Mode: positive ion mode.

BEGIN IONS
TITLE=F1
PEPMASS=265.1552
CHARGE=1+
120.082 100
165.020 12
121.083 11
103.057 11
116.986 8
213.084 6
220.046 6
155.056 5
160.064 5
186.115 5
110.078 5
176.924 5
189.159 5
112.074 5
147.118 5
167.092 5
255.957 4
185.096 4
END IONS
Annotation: C14H21N2O3+; most likely C14H20N2O3 as [M+H]+. No structure assigned. Class: Carboxylic acids and derivatives. Retention time: 99 s.
Candidates for C14H20N2O3 [M+H]+, with the chance of each: 18% Phenylalanylvaline, CC(C)C(NC(=O)C(N)Cc1ccccc1)C(=O)O; 82% other
Peaks: m/z 120.082 C8H10N+ (loss of C6H11NO3); m/z 147.118 C11H15+ (loss of C3H6N2O3); m/z 185.096 C13H13O+ (loss of CH8N2O2)

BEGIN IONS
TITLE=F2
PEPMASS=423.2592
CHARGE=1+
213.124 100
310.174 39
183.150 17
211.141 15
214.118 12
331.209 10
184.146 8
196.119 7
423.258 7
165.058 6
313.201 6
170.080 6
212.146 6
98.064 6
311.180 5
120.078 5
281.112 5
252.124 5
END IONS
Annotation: C21H35N4O5+; most likely C21H34N4O5 as [M+H]+. No structure assigned. Class: Polypeptides. Retention time: 132 s.
Candidates for C21H34N4O5 [M+H]+, with the chance of each: 9% CC(C)CC(N)C(=O)N1CCCC1C(=O)N1CCCC1C(=O)N1CCCC1C(=O)O (in silico); 9% CCC(C)C(N)C(=O)N1CCCC1C(=O)N1CCCC1C(=O)N1CCCC1C(=O)O (in silico); 82% other
Peaks: m/z 183.150 C10H19N2O+; m/z 184.146 C9H18N3O+; m/z 196.119 C7H18NO5+; m/z 211.141 C6H19N4O4+; m/z 213.124 C10H17N2O3+; m/z 214.118 C9H16N3O3+; m/z 252.124 C13H18NO4+ (loss of C8H17N3O); m/z 423.258 C21H35N4O5+ (precursor)

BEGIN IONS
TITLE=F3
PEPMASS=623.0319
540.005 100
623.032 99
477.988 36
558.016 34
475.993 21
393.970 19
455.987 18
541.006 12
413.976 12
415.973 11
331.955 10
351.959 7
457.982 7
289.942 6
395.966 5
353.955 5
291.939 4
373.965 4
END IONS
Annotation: Not annotated. Retention time: 196 s.

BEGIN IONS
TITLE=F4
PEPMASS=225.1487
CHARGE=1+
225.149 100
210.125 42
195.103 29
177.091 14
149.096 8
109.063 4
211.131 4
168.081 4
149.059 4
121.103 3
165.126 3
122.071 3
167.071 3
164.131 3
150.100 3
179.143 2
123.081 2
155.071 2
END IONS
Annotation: C13H21O3+; most likely C13H20O3 as [M+H]+. No structure assigned. Class: Pyrans. Retention time: 283 s.
Peaks: m/z 123.081 C8H11O+ (loss of C5H10O2); m/z 149.096 C10H13O+ (loss of C3H8O2); m/z 155.071 C8H11O3+ (loss of C5H10); m/z 167.071 C9H11O3+ (loss of C4H10); m/z 177.091 C11H13O2+ (loss of C2H8O); m/z 179.143 C12H19O+ (loss of CH2O2); m/z 195.103 C11H15O3+ (loss of C2H6); m/z 210.125 C12H18O3+•; m/z 225.149 C13H21O3+ (precursor)

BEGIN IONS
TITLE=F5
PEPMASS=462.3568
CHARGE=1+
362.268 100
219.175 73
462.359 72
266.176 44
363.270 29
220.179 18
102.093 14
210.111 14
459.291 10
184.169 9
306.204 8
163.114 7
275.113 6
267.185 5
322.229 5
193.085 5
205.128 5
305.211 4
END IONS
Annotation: C28H48NO4+; most likely C28H47NO4 as [M+H]+. No structure assigned. Retention time: 302 s.
Candidates for C28H47NO4 [M+H]+, with the chance of each: 18% CC(C)(C)c1cc(CCC(=O)OCCN2C(C)(C)CC(O)CC2(C)C)cc(C(C)(C)C)c1O (in silico); 6% CC(C)(C)c1cc(CCC(=O)OC2CC(C)(C)N(CCO)C(C)(C)C2)cc(C(C)(C)C)c1O; 5% CCCCc1cc(CCC(=O)OCCN2C(C)(C)CC(O)CC2(C)C)cc(CCCC)c1O; 71% other
Peaks: m/z 219.175 C15H23O+; m/z 266.176 C15H24NO3+ (loss of C13H24O); m/z 305.211 C19H29O3+ (loss of C9H19NO); m/z 362.268 C22H36NO3+ (loss of C6H12O); m/z 462.359 C28H48NO4+ (precursor)

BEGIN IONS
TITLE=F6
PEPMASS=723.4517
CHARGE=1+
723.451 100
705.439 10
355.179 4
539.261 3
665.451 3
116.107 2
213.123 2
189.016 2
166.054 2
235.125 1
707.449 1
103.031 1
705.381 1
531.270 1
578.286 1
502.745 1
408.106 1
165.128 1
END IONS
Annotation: Level 4: C42H55FN8O2 | [M+H]+. Retention time: 305 s.
Peaks: m/z 103.031 C3H4FN2O+; m/z 116.107 C6H14NO+; m/z 166.054 C6H5FN5+; m/z 355.179 C17H20FN8+; m/z 408.106 C24H13FN4O2+•; m/z 539.261 C31H32FN6O2+ (loss of C11H24N2); m/z 665.451 C40H54FN8+ (loss of C2H2O2); m/z 705.439 C42H54FN8O+ (loss of H2O); m/z 723.451 C42H56FN8O2+ (precursor)

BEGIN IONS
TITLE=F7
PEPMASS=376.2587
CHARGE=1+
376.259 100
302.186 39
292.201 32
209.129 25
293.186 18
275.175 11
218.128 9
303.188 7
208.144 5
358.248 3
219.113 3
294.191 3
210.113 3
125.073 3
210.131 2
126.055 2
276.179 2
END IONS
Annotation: Ion formula C21H34N3O3+; adduct and structure open. Class: Benzene and substituted derivatives. Retention time: 313 s.
Peaks: m/z 126.055 C6H8NO2+; m/z 208.144 C11H18N3O+ (loss of C10H16O2); m/z 209.129 C11H17N2O2+ (loss of C10H17NO); m/z 210.113 C11H16NO3+ (loss of C10H18N2); m/z 218.128 C12H16N3O+ (loss of C9H18O2); m/z 219.113 C12H15N2O2+ (loss of C9H19NO); m/z 275.175 C16H23N2O2+ (loss of C5H11NO); m/z 292.201 C16H26N3O2+ (loss of C5H8O); m/z 293.186 C16H25N2O3+ (loss of C5H9N); m/z 302.186 C17H24N3O2+ (loss of C4H10O); m/z 358.248 C21H32N3O2+ (loss of H2O); m/z 376.259 C21H34N3O3+ (precursor)

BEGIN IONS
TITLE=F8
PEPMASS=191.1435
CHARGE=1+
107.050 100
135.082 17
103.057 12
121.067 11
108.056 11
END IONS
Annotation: Ion formula C13H19O+; adduct and structure open. Retention time: 317 s.
Peaks: m/z 107.050 C7H7O+ (loss of C6H12); m/z 135.082 C9H11O+ (loss of C4H8)

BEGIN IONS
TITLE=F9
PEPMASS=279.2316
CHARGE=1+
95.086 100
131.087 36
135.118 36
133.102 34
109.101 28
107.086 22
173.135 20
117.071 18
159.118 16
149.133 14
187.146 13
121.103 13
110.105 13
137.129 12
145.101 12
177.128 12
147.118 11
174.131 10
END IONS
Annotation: Ion formula C18H31O2+; adduct and structure open. Retention time: 358 s.
Peaks: m/z 95.086 C7H11+ (loss of C11H20O2); m/z 107.086 C8H11+ (loss of C10H20O2); m/z 109.101 C8H13+ (loss of C10H18O2); m/z 117.071 C9H9+ (loss of C9H22O2); m/z 133.102 C10H13+ (loss of C8H18O2); m/z 135.118 C10H15+ (loss of C8H16O2); m/z 145.101 C11H13+ (loss of C7H18O2); m/z 147.118 C11H15+ (loss of C7H16O2); m/z 149.133 C11H17+ (loss of C7H14O2); m/z 177.128 C12H17O+ (loss of C6H14O)

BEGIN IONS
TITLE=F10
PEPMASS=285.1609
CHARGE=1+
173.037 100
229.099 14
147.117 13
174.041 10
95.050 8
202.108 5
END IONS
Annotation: C15H26O3P+; most likely C15H25O3P as [M+H]+. No structure assigned. Class: Benzene and substituted derivatives. Retention time: 366 s.
Peaks: m/z 147.117 C11H15+ (loss of C4H11O3P); m/z 173.037 C7H10O3P+ (loss of C8H16); m/z 229.099 C11H18O3P+ (loss of C4H8)

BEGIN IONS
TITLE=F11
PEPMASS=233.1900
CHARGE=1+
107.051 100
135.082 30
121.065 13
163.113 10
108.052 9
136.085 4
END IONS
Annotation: Ion formula C16H25O+; adduct and structure open. Retention time: 377 s.
Peaks: m/z 107.051 C7H7O+ (loss of C9H18); m/z 121.065 C8H9O+ (loss of C8H16); m/z 135.082 C9H11O+ (loss of C7H14); m/z 163.113 C11H15O+ (loss of C5H10)

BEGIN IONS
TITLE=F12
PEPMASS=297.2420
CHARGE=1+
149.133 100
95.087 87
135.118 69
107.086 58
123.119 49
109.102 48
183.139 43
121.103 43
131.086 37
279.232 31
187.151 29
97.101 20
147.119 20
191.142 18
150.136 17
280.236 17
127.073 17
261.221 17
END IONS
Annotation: Ion formula C18H33O3+; adduct and structure open. Retention time: 391 s.
Peaks: m/z 95.087 C7H11+; m/z 97.101 C7H13+; m/z 107.086 C8H11+ (loss of C10H22O3); m/z 109.102 C8H13+ (loss of C10H20O3); m/z 131.086 C10H11+ (loss of C8H22O3); m/z 135.118 C10H15+ (loss of C8H18O3); m/z 149.133 C11H17+ (loss of C7H16O3); m/z 183.139 C11H19O2+ (loss of C7H14O); m/z 261.221 C18H29O+ (loss of 2 H2O); m/z 279.232 C18H31O2+ (loss of H2O)

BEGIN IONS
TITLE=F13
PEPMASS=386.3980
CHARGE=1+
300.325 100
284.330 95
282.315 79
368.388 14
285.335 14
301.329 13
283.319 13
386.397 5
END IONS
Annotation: C24H52NO2+; most likely C24H51NO2 as [M+H]+. No structure assigned. Retention time: 563 s.
Peaks: m/z 282.315 C19H40N+ (loss of C5H12O2); m/z 284.330 C19H42N+ (loss of C5H10O2); m/z 300.325 C19H42NO+ (loss of C5H10O); m/z 368.388 C24H50NO+ (loss of H2O); m/z 386.397 C24H52NO2+ (precursor)

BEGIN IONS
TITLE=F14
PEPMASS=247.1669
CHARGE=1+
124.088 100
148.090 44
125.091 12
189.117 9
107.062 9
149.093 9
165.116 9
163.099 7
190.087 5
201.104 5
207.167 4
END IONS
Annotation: Ion formula C12H19N6+; adduct and structure open. This ion alone may not settle the call. Retention time: 733 s.
Peaks: m/z 124.088 C6H10N3+ (loss of C6H9N3); m/z 163.099 C8H11N4+ (loss of C4H8N2)

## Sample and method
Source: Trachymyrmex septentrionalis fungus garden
Instrument: maXis
This injection: extract: dichloromethane:methanol 2:1; material: fungus garden; method: C18 reversed phase, ESI positive, maXis Q-TOF
Title: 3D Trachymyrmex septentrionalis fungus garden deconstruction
